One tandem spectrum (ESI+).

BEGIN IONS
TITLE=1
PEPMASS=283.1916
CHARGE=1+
283.1941 295 precursor
265.2172 604
265.1815 999 C16H25O3+ loss of H2O
265.1483 282
247.2041 296
247.1700 976
241.1447 313 C13H21O4+ loss of C3H6
237.1833 292
219.1743 298
149.1329 311 C11H17+
137.0964 287 C9H13O+
135.1172 358 C10H15+
123.1169 294 C9H15+
121.1017 399 C9H13+
109.1020 570 C8H13+
95.0861 763 C7H11+
89.0605 579
81.0707 663 C6H9+
END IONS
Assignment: Ion formula C16H27O4+; adduct and structure open. (p = 0.99). Retention 5.4 min. Energy setting: 25.

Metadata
Species: Mus musculus
MS platform: Thermo Q Exactive Plus Orbitrap
Material: liver
Time: 16 weeks
Method: positive mode, reversed phase C18
Genotype: LBP overexpression knock-in (LBP KI/KI)
Treatment: normal diet
Run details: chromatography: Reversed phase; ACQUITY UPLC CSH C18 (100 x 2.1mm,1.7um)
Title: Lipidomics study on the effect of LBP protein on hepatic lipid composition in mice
